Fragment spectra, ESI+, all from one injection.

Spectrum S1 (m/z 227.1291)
55.018 42 <C3H3O+>, 55.054 100 <C4H7+>, 73.027 17 <C3H5O2+>, 83.084 43 <C6H11+>, 121.110 3
Ion C12H19O4+, likely [M+H]+ of C12H18O4; structure open. RT 25.2 min.
Possible structures for C12H18O4 [M+H]+ (probability): 1,6-Bis(acryloyloxy)hexane, C=CC(=O)OCCCCCCOC(=O)C=C: 0.49; (3-methyl-5-prop-2-enoyloxypentyl) prop-2-enoate, C=CC(=O)OCCC(C)CCOC(=O)C=C: 0.07; 2-prop-2-enoyloxyhexyl prop-2-enoate, C=CC(=O)OCC(CCCC)OC(=O)C=C: 0.04; 5-prop-2-enoyloxyhexyl prop-2-enoate, C=CC(=O)OCCCCC(C)OC(=O)C=C: 0.04; something else: 0.36

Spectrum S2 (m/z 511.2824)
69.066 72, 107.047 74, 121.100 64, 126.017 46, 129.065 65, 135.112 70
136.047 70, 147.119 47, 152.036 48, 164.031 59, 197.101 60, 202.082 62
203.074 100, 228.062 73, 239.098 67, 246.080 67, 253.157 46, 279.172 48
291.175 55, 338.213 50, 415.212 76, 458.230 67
Not annotated. RT 25.3 min.

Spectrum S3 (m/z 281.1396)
55.059 4, 57.033 3, 69.034 38 <C4H5O+>, 91.054 78 <C7H7+>, 105.095 7, 107.086 100 <C8H11+>
111.045 19 <C6H7O2+>, 119.090 9, 135.082 72 <C9H11O+>, 135.165 6
Ion formula C15H21O5+; adduct and structure open. RT 25.5 min.
Possible structures for C15H22O6 [M+H-H2O]+ (probability): Cc1ccc(C2OC(CO)C(O)C(C(O)CO)O2)cc1C: 0.18; Cc1ccc(C2OCC(O)C(C(O)C(O)CO)O2)cc1C: 0.08; something else: 0.74

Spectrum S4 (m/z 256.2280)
55.055 24 <C4H7+>, 57.072 5 <C4H9+>, 67.050 22, 69.070 40 <C5H9+>, 71.084 15 <C5H11+>, 81.074 53
83.085 100 <C6H11+>, 93.071 16 <C7H9+>, 95.086 66 <C7H11+>, 97.065 28 <C6H9O+>, 97.101 19 <C7H13+>, 109.102 100 <C8H13+>
121.101 40 <C9H13+>, 122.106 8, 123.116 14 <C9H15+>, 124.130 3, 125.126 14, 135.083 3
137.132 53 <C10H17+>, 143.101 7, 161.134 12
Ion formula C15H30NO2+; adduct and structure open. RT 25.6 min.

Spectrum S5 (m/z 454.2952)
57.071 100 <C4H9+>, 57.927 3, 62.060 23 <C2H8NO+>, 69.068 45 <C5H9+>, 71.084 51 <C5H11+>, 81.071 45 <C6H9+>
85.100 7 <C6H13+>, 95.084 32 <C7H11+>, 97.099 30 <C7H13+>, 109.098 10, 111.118 21 <C8H15+>, 135.115 7 <C10H15+>
137.133 10 <C10H17+>, 165.158 7, 221.224 10 <C16H29+>, 313.276 95 <C19H37O3+>
Level 3: LPE 16:0 | C21H44NO7P | [M+H]+. RT 26.1 min.

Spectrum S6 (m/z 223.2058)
55.056 9 <C4H7+>, 59.047 2, 81.070 15 <C6H9+>, 93.067 7, 95.083 7, 97.102 10 <C7H13+>
107.086 4 <C8H11+>, 109.100 15 <C8H13+>, 111.120 3, 123.118 100 <C9H15+>, 133.107 5, 135.116 65 <C10H15+>
149.132 42 <C11H17+>, 205.200 7
Ion formula C15H27O+; adduct and structure open. RT 26.4 min.

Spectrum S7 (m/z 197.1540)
57.032 33 <C3H5O+>, 67.055 60 <C5H7+>, 69.069 100 <C5H9+>, 71.085 13 <C5H11+>, 73.029 9 <C3H5O2+>, 81.071 91 <C6H9+>
83.087 44 <C6H11+>, 95.048 14 <C6H7O+>, 95.084 63 <C7H11+>, 97.061 4, 109.062 21, 109.099 34 <C8H13+>
123.077 9, 151.148 9 <C11H19+>
Ion formula C12H21O2+; adduct and structure open. RT 26.4 min.

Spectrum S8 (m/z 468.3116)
55.058 21, 57.033 30 <C3H5O+>, 57.066 50, 71.085 55 <C5H11+>, 89.057 11, 95.085 66 <C7H11+>
97.100 27 <C7H13+>, 98.980 49, 99.046 13, 113.136 4, 123.115 21 <C9H15+>, 282.786 5
325.300 18, 327.291 100 <C20H39O3+>, 327.927 5, 331.340 5, 413.353 8
lysophosphatidylethanolamine; LPE 17:0; C22H46NO7P; [M+H]+. RT 26.5 min.

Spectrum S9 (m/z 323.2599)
55.055 13 <C4H7+>, 69.070 38 <C5H9+>, 81.033 16 <C5H5O+>, 81.070 55 <C6H9+>, 95.086 35 <C7H11+>, 97.100 27 <C7H13+>
107.084 100 <C8H11+>, 109.099 30, 115.032 15, 136.124 9, 157.100 15 <C12H13+>, 159.120 17
161.133 67 <C12H17+>, 185.144 14, 191.196 26, 199.146 18, 223.169 20 <C14H23O2+>, 227.181 29 <C17H23+>
235.164 34, 271.197 37, 287.228 21, 305.249 22 <C20H33O2+>
Ion formula C20H35O3+; adduct and structure open. RT 26.6 min.

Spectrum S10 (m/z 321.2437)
81.069 37 <C6H9+>, 85.065 40 <C5H9O+>, 93.069 23 <C7H9+>, 95.086 95 <C7H11+>, 105.070 33 <C8H9+>, 107.085 100 <C8H11+>
121.101 27 <C9H13+>, 131.085 45 <C10H11+>, 135.115 52 <C10H15+>, 139.074 19 <C8H11O2+>, 143.084 21 <C11H11+>, 147.113 16
149.130 40, 157.100 21 <C12H13+>, 161.131 54 <C12H17+>, 163.145 45, 173.136 16, 175.150 24 <C13H19+>
177.131 32, 185.131 41, 211.145 24, 215.186 24
Ion formula C20H33O3+; adduct and structure open. RT 26.8 min.

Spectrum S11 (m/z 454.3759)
57.033 6 <C3H5O+>, 57.071 42 <C4H9+>, 69.068 16, 71.086 100 <C5H11+>, 84.080 9, 85.101 51 <C6H13+>
89.061 14 <C4H9O2+>, 99.117 16 <C7H15+>, 133.083 9, 141.162 18 <C10H21+>, 151.094 36
Ion C23H52NO7+, likely [M+NH4]+ of C23H48O7; structure open. Likely class: Organooxygen compounds. RT 27.1 min.
Possible structures for C23H48O7 [M+NH4]+ (probability): CCCCCCCCCCOCC(C)OCCOCCOCCOCCOCCO (in silico): 0.17; something else: 0.83

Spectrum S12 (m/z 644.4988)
57.070 100 <C4H9+>, 71.086 19 <C5H11+>, 85.100 35 <C6H13+>, 89.060 81 <C4H9O2+>, 117.089 5, 133.089 81
161.114 8, 170.128 4, 177.110 14 <C8H17O4+>, 180.150 4, 181.056 4, 280.302 4
348.093 10, 348.280 9, 372.118 4, 388.136 6, 434.122 5, 449.136 17
459.120 13, 596.221 3
Ion formula C32H70NO11+; adduct and structure open. Likely class: Organooxygen compounds. RT 27.2 min.

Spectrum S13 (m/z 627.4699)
57.070 100 <C4H9+>, 59.046 5, 71.086 64 <C5H11+>, 73.063 12 <C4H9O+>, 83.082 6, 85.099 27
89.059 68 <C4H9O2+>, 99.121 11, 101.058 11 <C5H9O2+>, 103.855 5, 133.082 35, 177.112 23 <C8H17O4+>
223.116 4 <C9H19O6+>, 427.275 18, 625.841 5
Ion C32H67O11+, likely [M+H]+ of C32H66O11; structure open. Likely class: Organooxygen compounds. RT 27.3 min.
Possible structures for C32H66O11 [M+H]+ (probability): CCCCCCCCCCCCOCCOCCOCCOCCOCCOCCOCCOCCOCCOCCO: 0.50; CC(C)CC(C)CC(CC(C)C)OCCOCCOCCOCCOCCOCCOCCOCCOCCOCCO: 0.05; something else: 0.45

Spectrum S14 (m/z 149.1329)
55.053 7 <C4H7+>, 69.071 11 <C5H9+>, 91.053 2, 93.070 100 <C7H9+>, 95.083 9, 105.070 6 <C8H9+>
107.086 56 <C8H11+>, 121.038 2, 121.107 10, 149.129 44
Ion formula C11H17+; adduct and structure open. RT 27.5 min.

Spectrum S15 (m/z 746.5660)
57.070 89 <C4H9+>, 59.049 34 <C3H7O+>, 69.071 3, 71.085 100 <C5H11+>, 73.068 9, 85.103 19
87.044 17 <C4H7O2+>, 89.059 62 <C4H9O2+>, 97.096 2, 99.116 17 <C7H15+>, 117.086 14, 133.082 8
135.098 10, 177.107 3, 633.267 2
Ion C37H80NO13+, likely [M+NH4]+ of C37H76O13; structure open. Likely class: Organooxygen compounds. RT 27.5 min.
Possible structures for C37H76O13 [M+NH4]+ (probability): CCCCCCCCOCC(C)OCC(C)OCC(C)OCC(C)OCC(C)OCCOCCOCCOCCOCCOCCOCCO (in silico): 0.16; CCCCCCCCCCCCCOCCOCCOCCOCCOCCOCCOCCOCCOCCOCCOCCOCCO: 0.03; something else: 0.81

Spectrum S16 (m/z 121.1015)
77.039 8 <C6H5+>, 79.055 5 <C6H7+>, 81.069 4 <C6H9+>, 91.055 4 <C7H7+>, 93.070 100 <C7H9+>, 105.071 33 <C8H9+>
106.083 6, 121.101 47 <precursor>
Ion formula C9H13+; adduct and structure open. RT 27.5 min.

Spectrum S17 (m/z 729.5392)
57.071 67 <C4H9+>, 71.085 53 <C5H11+>, 73.064 5 <C4H9O+>, 85.064 6 <C5H9O+>, 85.102 40 <C6H13+>, 87.045 21 <C4H7O2+>
89.060 100 <C4H9O2+>, 131.077 4
Ion formula C37H77O13+; adduct and structure open. Likely class: Organooxygen compounds. RT 27.6 min.

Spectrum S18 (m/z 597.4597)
57.070 40 <C4H9+>, 71.084 25 <C5H11+>, 72.090 3, 73.060 11, 85.103 14 <C6H13+>, 87.040 9
89.061 100 <C4H9O2+>, 113.070 6, 127.138 2, 133.080 4
Ion formula C31H65O10+; adduct and structure open. Likely class: Organooxygen compounds. RT 27.6 min.

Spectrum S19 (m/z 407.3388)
55.055 27 <C4H7+>, 57.031 16, 57.069 64 <C4H9+>, 59.050 3, 63.023 2, 71.086 30 <C5H11+>
73.061 10, 83.083 17, 85.101 100 <C6H13+>, 89.062 21, 117.090 5 <C6H13O2+>, 134.067 2
Ion C22H47O6+, likely [M+H]+ of C22H46O6; structure open. Likely class: Organooxygen compounds. RT 27.6 min.
Possible structures for C22H46O6 [M+H]+ (probability): CCCCCCCCCCOCC(C)OCC(C)OCCOCCOCCO (in silico): 0.15; something else: 0.85

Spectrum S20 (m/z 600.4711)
57.070 62 <C4H9+>, 69.066 14, 71.085 27 <C5H11+>, 73.060 2, 85.101 15 <C6H13+>, 87.043 4 <C4H7O2+>
88.912 3, 89.059 100 <C4H9O2+>, 95.084 10, 97.098 5, 117.093 7 <C6H13O2+>, 596.541 7
Formula C30H62O10, ion [M+NH4]+. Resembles Polidocanol (CCCCCCCCCCCCOCCOCCOCCOCCOCCOCCOCCOCCOCCO) but not peak for peak; possibly an isomer. Chain, branch and double-bond positions are not determined. Compound class: Organic oxygen compounds > Organooxygen compounds. RT 27.7 min.

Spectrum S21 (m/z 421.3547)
57.074 73, 71.084 58 <C5H11+>, 85.102 26 <C6H13+>, 89.060 100, 97.097 29, 133.087 40
Ion C23H49O6+, likely [M+H]+ of C23H48O6; structure open. Likely class: Organooxygen compounds. RT 27.7 min.
Possible structures for C23H48O6 [M+H]+ (probability): 2-[2-[2-[2-(2-tridecoxyethoxy)ethoxy]ethoxy]ethoxy]ethanol, CCCCCCCCCCCCCOCCOCCOCCOCCOCCO: 0.48; something else: 0.52

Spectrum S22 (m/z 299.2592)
55.055 22 <C4H7+>, 55.085 3, 57.035 52 <C3H5O+>, 57.070 100 <C4H9+>, 71.087 28 <C5H11+>, 83.083 12
84.017 5, 85.100 30 <C6H13+>, 99.117 6 <C7H15+>, 109.101 29 <C8H13+>, 123.118 3, 133.102 12 <C10H13+>
135.105 9
Ion formula C18H35O3+; adduct and structure open. RT 27.8 min.

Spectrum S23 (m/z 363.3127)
57.068 3, 69.073 8, 71.086 57 <C5H11+>, 85.109 2, 89.060 100, 175.073 8
Ion C20H43O5+, likely [M+H]+ of C20H42O5; structure open. Likely class: Organooxygen compounds. RT 27.9 min.
Possible structures for C20H42O5 [M+H]+ (probability): 3,6,9,12-Tetraoxatetracosan-1-ol, CCCCCCCCCCCCOCCOCCOCCOCCO: 0.12; something else: 0.88

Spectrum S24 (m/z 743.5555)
55.056 26, 57.071 81 <C4H9+>, 59.046 4, 71.084 75 <C5H11+>, 71.972 2, 73.062 8
81.067 21, 85.102 100 <C6H13+>, 87.044 52 <C4H7O2+>, 89.062 45, 117.090 49 <C6H13O2+>, 133.087 9 <C6H13O3+>
201.160 3, 201.873 4, 312.300 12, 312.358 4
Ion formula C38H79O13+; adduct and structure open. Likely class: Organooxygen compounds. RT 27.9 min.

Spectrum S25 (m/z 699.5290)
57.071 87 <C4H9+>, 59.048 20 <C3H7O+>, 71.085 100 <C5H11+>, 73.066 4, 83.089 20, 85.102 40 <C6H13+>
87.043 23 <C4H7O2+>, 87.078 3, 89.060 51 <C4H9O2+>, 89.095 10 <C5H13O+>, 109.101 16 <C8H13+>, 111.123 20
141.162 3
Ion formula C36H75O12+; adduct and structure open. Likely class: Organooxygen compounds. RT 28.0 min.

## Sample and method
Species: Nocardia sp.
Instrument: 6530A Q-TOF LC/MS
Preparation in this study: Bacterial extracts at 300 ng/uL, 2 uL injection, reverse phase C18 LC, positive electrospray ionization on an Agilent 6530A Q-TOF.
Sample: strain: CC227C; latitude and longitude as deposited: 26.59 N, 102.03 W
Title: Mexican Actinobacterial Isolates
MassIVE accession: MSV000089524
